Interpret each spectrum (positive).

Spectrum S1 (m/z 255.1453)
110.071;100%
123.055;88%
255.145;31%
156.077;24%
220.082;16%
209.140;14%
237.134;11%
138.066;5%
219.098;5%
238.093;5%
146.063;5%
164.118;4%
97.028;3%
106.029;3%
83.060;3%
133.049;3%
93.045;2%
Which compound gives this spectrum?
Ion formula C11H19N4O3+; adduct and structure open. Likely class: Carboxylic acids and derivatives. RT 0.9 min.
Annotated peaks: m/z 110.071 C5H8N3+; m/z 123.055 C6H7N2O+; m/z 138.066 C6H8N3O+; m/z 156.077 C6H10N3O2+ loss of C5H9NO; m/z 209.140 C10H17N4O+ loss of CH2O2; m/z 237.134 C11H17N4O2+ loss of H2O; m/z 255.145 C11H19N4O3+ (precursor)

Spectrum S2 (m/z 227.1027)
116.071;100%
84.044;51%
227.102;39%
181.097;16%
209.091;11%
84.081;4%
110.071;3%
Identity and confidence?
C10H15N2O4+; most likely C10H14N2O4 as [M+H]+. No structure assigned. Likely class: Carboxylic acids and derivatives. RT 0.9 min.
Possible structures for C10H14N2O4 [M+H]+ (probability): PyroGlu-Pro, O=C1CCC(C(=O)N2CCCC2C(=O)O)N1 (0.32); CC1=NC(C(=O)N2CCCC2C(=O)O)CO1 (0.05); Cyclo(Pro-Glu), O=C(O)CCC1NC(=O)C2CCCN2C1=O (0.03); other (0.60)
Annotated peaks: m/z 84.044 C4H6NO+; m/z 116.071 C5H10NO2+; m/z 181.097 C9H13N2O2+ loss of CH2O2; m/z 227.102 C10H15N2O4+ (precursor)

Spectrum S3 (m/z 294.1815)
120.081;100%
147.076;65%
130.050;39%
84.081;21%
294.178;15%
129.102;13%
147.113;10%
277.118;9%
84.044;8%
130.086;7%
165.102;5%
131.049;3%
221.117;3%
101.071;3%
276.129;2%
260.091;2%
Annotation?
Ion formula C15H24N3O3+; adduct and structure open. Likely class: Carboxylic acids and derivatives. RT 1.3 min.
Annotated peaks: m/z 84.044 C4H6NO+; m/z 84.081 C5H10N+; m/z 120.081 C8H10N+; m/z 129.102 C6H13N2O+; m/z 130.050 C5H8NO3+; m/z 130.086 C6H12NO2+; m/z 147.076 C5H11N2O3+; m/z 147.113 C6H15N2O2+; m/z 165.102 C9H13N2O+; m/z 294.178 C15H24N3O3+ (precursor)

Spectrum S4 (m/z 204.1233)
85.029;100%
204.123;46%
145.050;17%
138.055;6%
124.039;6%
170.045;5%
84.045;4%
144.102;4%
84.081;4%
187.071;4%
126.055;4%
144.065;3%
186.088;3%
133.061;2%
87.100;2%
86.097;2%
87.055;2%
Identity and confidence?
Acetylcarnitine, CC(=O)OC(CC(=O)O)C[N+](C)(C)C; C9H18NO4, [M]+. No standard was run. RT 0.7 min.
Possible structures for C9H18NO4 [M]+ (probability): Acetylcarnitine, CC(=O)OC(CC(=O)O)C[N+](C)(C)C (0.95); other (0.05)
Annotated peaks: m/z 84.045 C4H6NO+; m/z 85.029 C4H5O2+ acylcarnitine marker; m/z 124.039 C6H6NO2+ loss of C3H12O2; m/z 138.055 C7H8NO2+ loss of C2H10O2; m/z 144.102 C7H14NO2+ loss of C2H4O2; m/z 145.050 C6H9O4+ from *CC(CC(=O)O)OC(C)=O; m/z 204.123 C9H18NO4+ (precursor)

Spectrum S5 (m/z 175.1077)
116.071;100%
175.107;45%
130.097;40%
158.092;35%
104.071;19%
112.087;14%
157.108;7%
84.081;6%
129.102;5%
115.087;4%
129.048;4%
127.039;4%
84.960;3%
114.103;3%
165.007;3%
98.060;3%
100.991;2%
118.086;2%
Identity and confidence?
C7H15N2O3+; most likely C7H14N2O3 as [M+H]+. No structure assigned. Likely class: Carboxylic acids and derivatives. RT 0.9 min.
Annotated peaks: m/z 84.081 C5H10N+ loss of C2H5NO3; m/z 104.071 C4H10NO2+ loss of C3H5NO; m/z 115.087 C5H11N2O+ loss of C2H4O2; m/z 116.071 C5H10NO2+ loss of C2H5NO; m/z 129.102 C6H13N2O+ loss of CH2O2; m/z 175.107 C7H15N2O3+ (precursor)

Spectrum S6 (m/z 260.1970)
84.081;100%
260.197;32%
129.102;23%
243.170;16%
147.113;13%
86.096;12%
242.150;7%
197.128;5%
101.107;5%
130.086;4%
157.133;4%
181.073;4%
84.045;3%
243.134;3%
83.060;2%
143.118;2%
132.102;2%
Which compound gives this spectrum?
[M+H]+, C12H25N3O3, CC(C)CC(NC(=O)C(N)CCCCN)C(=O)O, H-Lys-Leu-OH [level 2] Alternative with the same formula: Lysyl-Isoleucine (CCC(C)C(NC(=O)C(N)CCCCN)C(=O)O). Belongs to Carboxylic acids and derivatives. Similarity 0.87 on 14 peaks. RT 1.5 min.
Annotated peaks: m/z 84.045 C4H6NO+; m/z 84.081 C5H10N+; m/z 86.096 C5H12N+; m/z 101.107 C5H13N2+; m/z 129.102 C6H13N2O+; m/z 130.086 C6H12NO2+; m/z 132.102 C6H14NO2+; m/z 143.118 C7H15N2O+; m/z 147.113 C6H15N2O2+; m/z 243.170 C12H23N2O3+ loss of NH3; m/z 260.197 C12H26N3O3+ (precursor)

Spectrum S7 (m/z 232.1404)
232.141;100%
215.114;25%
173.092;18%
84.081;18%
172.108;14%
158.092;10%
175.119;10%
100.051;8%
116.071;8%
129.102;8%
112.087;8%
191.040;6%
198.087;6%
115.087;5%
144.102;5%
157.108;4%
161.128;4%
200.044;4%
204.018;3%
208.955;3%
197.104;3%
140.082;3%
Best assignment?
C8H18N5O3+; most likely C8H17N5O3 as [M+H]+. No structure assigned. Likely class: Carboxylic acids and derivatives. RT 0.6 min.
Possible structures for C8H17N5O3 [M+H]+ (probability): Gly-Arg, N=C(N)NCCCC(NC(=O)CN)C(=O)O (0.13); Arginylglycine, N=C(N)NCCCC(N)C(=O)NCC(=O)O (0.06); other (0.81)
Annotated peaks: m/z 84.081 C5H10N+; m/z 100.051 C3H6N3O+; m/z 112.087 C5H10N3+; m/z 115.087 C5H11N2O+; m/z 116.071 C5H10NO2+; m/z 129.102 C6H13N2O+; m/z 140.082 C6H10N3O+ loss of C2H8N2O2; m/z 157.108 C6H13N4O+ loss of C2H5NO2; m/z 158.092 C6H12N3O2+ loss of C2H6N2O; m/z 161.128 C7H17N2O2+ loss of CHN3O; m/z 172.108 C7H14N3O2+ loss of CH4N2O; m/z 173.092 C7H13N2O3+ loss of CH5N3; m/z 175.119 C6H15N4O2+ loss of C2H3NO; m/z 197.104 C8H13N4O2+ loss of H2O + NH3; m/z 215.114 C8H15N4O3+ loss of NH3; m/z 232.141 C8H18N5O3+ (precursor)

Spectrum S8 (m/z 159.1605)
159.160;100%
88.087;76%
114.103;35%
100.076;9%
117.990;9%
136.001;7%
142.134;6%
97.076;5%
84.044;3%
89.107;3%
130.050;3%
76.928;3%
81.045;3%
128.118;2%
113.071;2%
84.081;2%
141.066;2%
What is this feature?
C7H19N4+; most likely C7H18N4 as [M+H]+. No structure assigned. RT 0.6 min.
Possible structures for C7H18N4 [M+H]+ (probability): CN(C)C(=N)NCCCCN (in silico) (0.09); N'-[(E)-4-aminobutylideneamino]propane-1,3-diamine, NCCCC=NNCCCN (0.08); CN=C(NC)NCCCCN (in silico) (0.06); other (0.77)
Annotated peaks: m/z 88.087 C3H10N3+ loss of C4H9N; m/z 114.103 C5H12N3+ loss of C2H7N; m/z 142.134 C7H16N3+ loss of NH3; m/z 159.160 C7H19N4+ (precursor)

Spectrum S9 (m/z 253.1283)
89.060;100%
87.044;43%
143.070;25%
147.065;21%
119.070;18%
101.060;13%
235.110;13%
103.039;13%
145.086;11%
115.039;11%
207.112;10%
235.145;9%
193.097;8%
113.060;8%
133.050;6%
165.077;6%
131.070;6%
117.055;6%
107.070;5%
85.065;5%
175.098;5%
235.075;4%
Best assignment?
Ion formula C10H21O7+; adduct and structure open. RT 2.3 min.
Annotated peaks: m/z 85.065 C5H9O+; m/z 87.044 C4H7O2+; m/z 89.060 C4H9O2+; m/z 101.060 C5H9O2+; m/z 103.039 C4H7O3+; m/z 107.070 C4H11O3+; m/z 113.060 C6H9O2+; m/z 115.039 C5H7O3+; m/z 117.055 C5H9O3+; m/z 119.070 C5H11O3+; m/z 131.070 C6H11O3+; m/z 133.050 C5H9O4+; m/z 143.070 C7H11O3+; m/z 145.086 C7H13O3+; m/z 147.065 C6H11O4+; m/z 165.077 C6H13O5+ loss of C4H8O2

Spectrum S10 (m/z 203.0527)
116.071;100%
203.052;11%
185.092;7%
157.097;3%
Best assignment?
No annotation. RT 0.8 min.

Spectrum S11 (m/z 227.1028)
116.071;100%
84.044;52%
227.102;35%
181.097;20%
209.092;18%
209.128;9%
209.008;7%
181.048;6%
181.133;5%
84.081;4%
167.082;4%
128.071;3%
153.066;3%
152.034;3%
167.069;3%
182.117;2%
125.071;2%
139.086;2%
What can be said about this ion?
C10H15N2O4+; most likely C10H14N2O4 as [M+H]+. No structure assigned. Likely class: Carboxylic acids and derivatives. RT 1.7 min.
Possible structures for C10H14N2O4 [M+H]+ (probability): PyroGlu-Pro, O=C1CCC(C(=O)N2CCCC2C(=O)O)N1 (0.26); CC1=NC(C(=O)N2CCCC2C(=O)O)CO1 (0.05); Cyclo(Pro-Glu), O=C(O)CCC1NC(=O)C2CCCN2C1=O (0.03); other (0.66)
Annotated peaks: m/z 84.044 C4H6NO+; m/z 84.081 C5H10N+; m/z 116.071 C5H10NO2+; m/z 181.097 C9H13N2O2+ loss of CH2O2; m/z 209.092 C10H13N2O3+ loss of H2O; m/z 227.102 C10H15N2O4+ (precursor)

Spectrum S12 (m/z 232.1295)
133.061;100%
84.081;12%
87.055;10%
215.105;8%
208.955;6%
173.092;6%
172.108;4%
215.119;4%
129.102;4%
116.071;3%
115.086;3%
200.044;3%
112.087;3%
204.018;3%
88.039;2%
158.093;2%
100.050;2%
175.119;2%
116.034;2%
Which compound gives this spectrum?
C9H18N3O4+; most likely C9H17N3O4 as [M+H]+. No structure assigned. Likely class: Carboxylic acids and derivatives. RT 0.8 min.
Annotated peaks: m/z 84.081 C5H10N+; m/z 87.055 C3H7N2O+; m/z 133.061 C4H9N2O3+ loss of C5H9NO; m/z 172.108 C7H14N3O2+ loss of C2H4O2; m/z 173.092 C7H13N2O3+ loss of C2H5NO

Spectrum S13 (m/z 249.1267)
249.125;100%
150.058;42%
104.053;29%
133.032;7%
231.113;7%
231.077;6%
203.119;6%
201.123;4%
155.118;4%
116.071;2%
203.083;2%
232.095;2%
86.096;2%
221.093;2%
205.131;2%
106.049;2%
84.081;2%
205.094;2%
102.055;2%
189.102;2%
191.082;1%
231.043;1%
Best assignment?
C10H21N2O3S+; most likely C10H20N2O3S as [M+H]+. No structure assigned. Likely class: Carboxylic acids and derivatives. RT 2.0 min.
Annotated peaks: m/z 86.096 C5H12N+; m/z 104.053 C4H10NS+; m/z 116.071 C5H10NO2+; m/z 133.032 C5H9O2S+; m/z 150.058 C5H12NO2S+ loss of C5H9NO; m/z 155.118 C8H15N2O+ loss of C2H6O2S; m/z 201.123 C9H17N2O3+ loss of CH4S; m/z 249.125 C10H21N2O3S+ (precursor)

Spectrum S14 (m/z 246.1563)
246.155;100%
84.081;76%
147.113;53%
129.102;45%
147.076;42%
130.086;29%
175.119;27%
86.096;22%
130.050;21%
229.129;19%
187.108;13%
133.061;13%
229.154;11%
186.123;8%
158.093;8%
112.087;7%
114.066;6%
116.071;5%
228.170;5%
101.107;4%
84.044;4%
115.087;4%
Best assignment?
C9H20N5O3+; most likely C9H19N5O3 as [M+H]+. No structure assigned. Likely class: Carboxylic acids and derivatives. RT 0.8 min.
Possible structures for C9H19N5O3 [M+H]+ (probability): alanylarginine, CC(N)C(=O)NC(CCCN=C(N)N)C(=O)O (0.08); Arginylalanine, CC(NC(=O)C(N)CCCNC(=N)N)C(=O)O (0.08); other (0.84)
Annotated peaks: m/z 84.044 C4H6NO+; m/z 84.081 C5H10N+; m/z 86.096 C5H12N+; m/z 101.107 C5H13N2+; m/z 112.087 C5H10N3+; m/z 114.066 C4H8N3O+; m/z 115.087 C5H11N2O+; m/z 116.071 C5H10NO2+; m/z 129.102 C6H13N2O+; m/z 130.050 C5H8NO3+; m/z 130.086 C6H12NO2+; m/z 133.061 C4H9N2O3+; m/z 147.076 C5H11N2O3+ loss of C4H9N3; m/z 147.113 C6H15N2O2+ loss of C3H5N3O; m/z 158.093 C6H12N3O2+ loss of C3H8N2O; m/z 175.119 C6H15N4O2+ loss of C3H5NO; m/z 186.123 C8H16N3O2+ loss of CH4N2O; m/z 187.108 C8H15N2O3+ loss of CH5N3; m/z 229.129 C9H17N4O3+ loss of NH3; m/z 246.155 C9H20N5O3+ (precursor)

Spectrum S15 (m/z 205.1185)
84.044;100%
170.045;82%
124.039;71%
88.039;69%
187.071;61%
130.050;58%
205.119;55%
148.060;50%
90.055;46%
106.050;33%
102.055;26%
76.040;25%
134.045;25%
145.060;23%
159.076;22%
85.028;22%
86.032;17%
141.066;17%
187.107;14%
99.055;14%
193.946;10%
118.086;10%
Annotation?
C8H17N2O4+; most likely C8H16N2O4 as [M+H]+. No structure assigned. Likely class: Carboxylic acids and derivatives. RT 0.8 min.
Annotated peaks: m/z 76.040 C2H6NO2+; m/z 84.044 C4H6NO+; m/z 85.028 C4H5O2+; m/z 88.039 C3H6NO2+; m/z 90.055 C3H8NO2+; m/z 99.055 C4H7N2O+; m/z 102.055 C4H8NO2+; m/z 106.050 C3H8NO3+ loss of C5H9NO; m/z 118.086 C5H12NO2+ loss of C3H5NO2; m/z 124.039 C6H6NO2+ loss of C2H11NO2; m/z 130.050 C5H8NO3+ loss of C3H9NO; m/z 134.045 C4H8NO4+ loss of C4H9N; m/z 141.066 C6H9N2O2+ loss of C2H8O2; m/z 145.060 C5H9N2O3+ loss of C3H8O; m/z 148.060 C5H10NO4+ loss of C3H7N; m/z 159.076 C6H11N2O3+ loss of C2H6O; m/z 187.107 C8H15N2O3+ loss of H2O; m/z 205.119 C8H17N2O4+ (precursor)

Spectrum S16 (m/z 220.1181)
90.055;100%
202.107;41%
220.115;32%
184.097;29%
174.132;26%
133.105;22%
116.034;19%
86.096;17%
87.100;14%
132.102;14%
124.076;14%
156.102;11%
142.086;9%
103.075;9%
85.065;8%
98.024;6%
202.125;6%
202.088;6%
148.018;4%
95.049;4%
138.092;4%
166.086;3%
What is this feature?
Formula C9H17NO5, ion [M+H]+. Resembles pantothenic acid (CC(C)(CO)C(O)C(=O)NCCC(=O)O) but not peak for peak; possibly an isomer. Belongs to Organic oxygen compounds > Organooxygen compounds. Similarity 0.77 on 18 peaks. RT 1.7 min.
Annotated peaks: m/z 85.065 C5H9O+; m/z 86.096 C5H12N+; m/z 90.055 C3H8NO2+; m/z 95.049 C6H7O+; m/z 98.024 C4H4NO2+; m/z 103.075 C5H11O2+; m/z 116.034 C4H6NO3+; m/z 124.076 C7H10NO+ loss of C2H8O4; m/z 142.086 C7H12NO2+ loss of C2H6O3; m/z 156.102 C8H14NO2+ loss of CH2O2 + H2O; m/z 166.086 C9H12NO2+ loss of 3 H2O; m/z 184.097 C9H14NO3+ loss of 2 H2O; m/z 202.107 C9H16NO4+ loss of H2O; m/z 220.115 C9H18NO5+ (precursor)

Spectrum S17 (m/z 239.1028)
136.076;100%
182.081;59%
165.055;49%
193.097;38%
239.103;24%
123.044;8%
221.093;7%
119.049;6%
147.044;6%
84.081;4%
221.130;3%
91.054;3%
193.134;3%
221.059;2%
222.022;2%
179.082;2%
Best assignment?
Level 2: Gly-Tyr | C11H14N2O4 | [M+H]+ | NCC(=O)NC(Cc1ccc(O)cc1)C(=O)O. (Organic acids and derivatives / Carboxylic acids and derivatives). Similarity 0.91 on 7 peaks. RT 1.4 min.
Annotated peaks: m/z 91.054 C7H7+ benzyl/tropylium; m/z 119.049 C8H7O+; m/z 123.044 C7H7O2+; m/z 136.076 C8H10NO+ tyrosine immonium; m/z 147.044 C9H7O2+ loss of C2H8N2O2; m/z 165.055 C9H9O3+ from *C(Cc1ccc(O)cc1)C(=O)O; m/z 182.081 C9H12NO3+ from *NC(Cc1ccc(O)cc1)C(=O)O; m/z 193.097 C10H13N2O2+ loss of CH2O2; m/z 239.103 C11H15N2O4+ (precursor)

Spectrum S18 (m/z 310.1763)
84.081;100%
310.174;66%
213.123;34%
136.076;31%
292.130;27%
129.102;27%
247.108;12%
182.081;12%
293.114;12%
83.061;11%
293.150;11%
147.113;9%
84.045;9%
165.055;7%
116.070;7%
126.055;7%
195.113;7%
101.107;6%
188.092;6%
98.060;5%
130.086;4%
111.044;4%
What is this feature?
C15H24N3O4+; most likely C15H23N3O4 as [M+H]+. No structure assigned. RT 1.2 min.
Possible structures for C15H23N3O4 [M+H]+ (probability): Pro-Pro-Pro, O=C(O)C1CCCN1C(=O)C1CCCN1C(=O)C1CCCN1 (0.48); H-Lys-Tyr-OH, NCCCCC(N)C(=O)NC(Cc1ccc(O)cc1)C(=O)O (0.03); other (0.49)
Annotated peaks: m/z 83.061 C4H7N2+; m/z 84.045 C4H6NO+; m/z 84.081 C5H10N+; m/z 98.060 C5H8NO+; m/z 101.107 C5H13N2+; m/z 111.044 C6H7O2+; m/z 116.070 C5H10NO2+; m/z 126.055 C6H8NO2+; m/z 129.102 C6H13N2O+; m/z 130.086 C6H12NO2+; m/z 136.076 C8H10NO+; m/z 147.113 C6H15N2O2+; m/z 165.055 C9H9O3+; m/z 182.081 C9H12NO3+; m/z 188.092 C8H14NO4+; m/z 195.113 C10H15N2O2+; m/z 213.123 C10H17N2O3+ loss of C5H7NO; m/z 247.108 C13H15N2O3+ loss of C2H9NO; m/z 293.150 C15H21N2O4+ loss of NH3; m/z 310.174 C15H24N3O4+ (precursor)

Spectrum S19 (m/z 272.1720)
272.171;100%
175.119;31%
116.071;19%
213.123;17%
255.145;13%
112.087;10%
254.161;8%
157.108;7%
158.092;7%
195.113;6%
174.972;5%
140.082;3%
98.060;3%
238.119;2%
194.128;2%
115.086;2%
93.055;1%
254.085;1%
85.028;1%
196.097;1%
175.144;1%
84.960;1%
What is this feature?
C11H22N5O3+; most likely C11H21N5O3 as [M+H]+. No structure assigned. Likely class: Carboxylic acids and derivatives. RT 0.8 min.
Possible structures for C11H21N5O3 [M+H]+ (probability): NC(N)=NCCCC(N)C(=O)N1CCCC1C(=O)O (0.45); other (0.55)
Annotated peaks: m/z 93.055 C3H9O3+; m/z 98.060 C5H8NO+; m/z 112.087 C5H10N3+; m/z 115.086 C5H11N2O+; m/z 116.071 C5H10NO2+; m/z 140.082 C6H10N3O+; m/z 157.108 C6H13N4O+; m/z 158.092 C6H12N3O2+; m/z 175.119 C6H15N4O2+ loss of C5H7NO; m/z 194.128 C10H16N3O+ loss of CH6N2O2; m/z 195.113 C10H15N2O2+ loss of CH7N3O; m/z 213.123 C10H17N2O3+ loss of CH5N3; m/z 254.161 C11H20N5O2+ loss of H2O; m/z 255.145 C11H19N4O3+ loss of NH3; m/z 272.171 C11H22N5O3+ (precursor)

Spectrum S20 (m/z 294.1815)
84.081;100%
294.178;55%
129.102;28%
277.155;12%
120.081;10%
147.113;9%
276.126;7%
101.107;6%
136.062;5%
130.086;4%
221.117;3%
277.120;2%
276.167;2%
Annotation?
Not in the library, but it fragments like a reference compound (NCCCCC(NC(=O)Cc1ccccc1)C(=O)O) offset by +29.0265 = +CH3N. Formula C15H23N3O3, [M+H]+. Treat the relationship as a lead only. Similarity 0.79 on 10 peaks. RT 2.2 min.
Annotated peaks: m/z 84.081 C5H10N+; m/z 101.107 C5H13N2+; m/z 120.081 C8H10N+; m/z 129.102 C6H13N2O+; m/z 130.086 C6H12NO2+; m/z 147.113 C6H15N2O2+; m/z 277.155 C15H21N2O3+ loss of NH3; m/z 294.178 C15H24N3O3+ (precursor)

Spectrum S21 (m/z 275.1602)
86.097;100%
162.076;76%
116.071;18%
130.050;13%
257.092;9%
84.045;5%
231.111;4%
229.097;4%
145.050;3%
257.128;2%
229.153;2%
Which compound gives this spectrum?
C12H23N2O5+; most likely C12H22N2O5 as [M+H]+. No structure assigned. Likely class: Carboxylic acids and derivatives. RT 2.2 min.
Annotated peaks: m/z 84.045 C4H6NO+; m/z 86.097 C5H12N+; m/z 116.071 C5H10NO2+; m/z 130.050 C5H8NO3+; m/z 162.076 C6H12NO4+

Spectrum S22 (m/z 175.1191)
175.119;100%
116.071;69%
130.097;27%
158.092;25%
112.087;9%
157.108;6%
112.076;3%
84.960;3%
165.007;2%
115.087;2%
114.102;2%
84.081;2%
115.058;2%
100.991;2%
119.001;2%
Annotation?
Ion formula C6H15N4O2+; adduct and structure open. Likely class: Carboxylic acids and derivatives. Possibly formed in the source. RT 0.8 min.
Annotated peaks: m/z 112.087 C5H10N3+ loss of CH5NO2; m/z 116.071 C5H10NO2+ loss of CH5N3; m/z 130.097 C5H12N3O+ loss of CH3NO; m/z 157.108 C6H13N4O+ loss of H2O; m/z 158.092 C6H12N3O2+ loss of NH3; m/z 175.119 C6H15N4O2+ (precursor)

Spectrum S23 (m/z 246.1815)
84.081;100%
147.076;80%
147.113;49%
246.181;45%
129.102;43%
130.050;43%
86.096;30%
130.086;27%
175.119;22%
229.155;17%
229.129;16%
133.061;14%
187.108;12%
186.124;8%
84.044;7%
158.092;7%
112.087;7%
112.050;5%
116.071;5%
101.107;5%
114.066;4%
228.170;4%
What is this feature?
C11H24N3O3+; most likely C11H23N3O3 as [M+H]+. No structure assigned. Likely class: Carboxylic acids and derivatives. RT 0.8 min.
Annotated peaks: m/z 84.044 C4H6NO+; m/z 84.081 C5H10N+; m/z 86.096 C5H12N+; m/z 101.107 C5H13N2+; m/z 112.050 C4H6N3O+; m/z 112.087 C5H10N3+; m/z 114.066 C4H8N3O+; m/z 116.071 C5H10NO2+; m/z 129.102 C6H13N2O+; m/z 130.050 C5H8NO3+; m/z 130.086 C6H12NO2+; m/z 133.061 C4H9N2O3+; m/z 147.076 C5H11N2O3+ loss of C6H13N; m/z 147.113 C6H15N2O2+ loss of C5H9NO; m/z 158.092 C6H12N3O2+ loss of C5H12O; m/z 186.124 C8H16N3O2+ loss of C3H8O; m/z 187.108 C8H15N2O3+ loss of C3H9N; m/z 229.155 C11H21N2O3+ loss of NH3; m/z 246.181 C11H24N3O3+ (precursor)

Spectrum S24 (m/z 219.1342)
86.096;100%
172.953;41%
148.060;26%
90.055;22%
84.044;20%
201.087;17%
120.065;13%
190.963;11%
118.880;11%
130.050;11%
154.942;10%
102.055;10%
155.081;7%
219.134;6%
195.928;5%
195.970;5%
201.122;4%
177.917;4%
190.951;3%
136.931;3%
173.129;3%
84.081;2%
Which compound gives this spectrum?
C9H19N2O4+; most likely C9H18N2O4 as [M+H]+. No structure assigned. Likely class: Carboxylic acids and derivatives. RT 0.7 min.
Annotated peaks: m/z 84.044 C4H6NO+; m/z 86.096 C5H12N+; m/z 90.055 C3H8NO2+; m/z 102.055 C4H8NO2+; m/z 120.065 C4H10NO3+ loss of C5H9NO; m/z 130.050 C5H8NO3+ loss of C4H11NO; m/z 148.060 C5H10NO4+ loss of C4H9N; m/z 155.081 C7H11N2O2+ loss of C2H8O2; m/z 219.134 C9H19N2O4+ (precursor)

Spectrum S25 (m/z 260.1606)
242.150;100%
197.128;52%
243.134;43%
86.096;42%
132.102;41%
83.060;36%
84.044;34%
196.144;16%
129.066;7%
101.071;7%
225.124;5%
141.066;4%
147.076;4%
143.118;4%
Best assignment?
C11H22N3O4+; most likely C11H21N3O4 as [M+H]+. No structure assigned. Likely class: Carboxylic acids and derivatives. RT 2.1 min.
Possible structures for C11H21N3O4 [M+H]+ (probability): Gln-Ile, CCC(C)C(NC(=O)C(N)CCC(N)=O)C(=O)O (0.10); Gln-Leu, CC(C)CC(NC(=O)C(N)CCC(N)=O)C(=O)O (0.06); other (0.84)
Annotated peaks: m/z 83.060 C4H7N2+; m/z 84.044 C4H6NO+; m/z 86.096 C5H12N+; m/z 101.071 C4H9N2O+; m/z 129.066 C5H9N2O2+; m/z 132.102 C6H14NO2+; m/z 141.066 C6H9N2O2+; m/z 147.076 C5H11N2O3+; m/z 196.144 C10H18N3O+ loss of CH2O2 + H2O; m/z 197.128 C10H17N2O2+ loss of CH5NO2; m/z 225.124 C11H17N2O3+ loss of H2O + NH3; m/z 242.150 C11H20N3O3+ loss of H2O; m/z 243.134 C11H19N2O4+ loss of NH3

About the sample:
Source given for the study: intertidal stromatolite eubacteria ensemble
Instrument: Q Exactive
Site: S8
Extract: methanol (100%)
Setting: stromatolite barrage pool
Material: pool water (dissolved organic matter)
Method: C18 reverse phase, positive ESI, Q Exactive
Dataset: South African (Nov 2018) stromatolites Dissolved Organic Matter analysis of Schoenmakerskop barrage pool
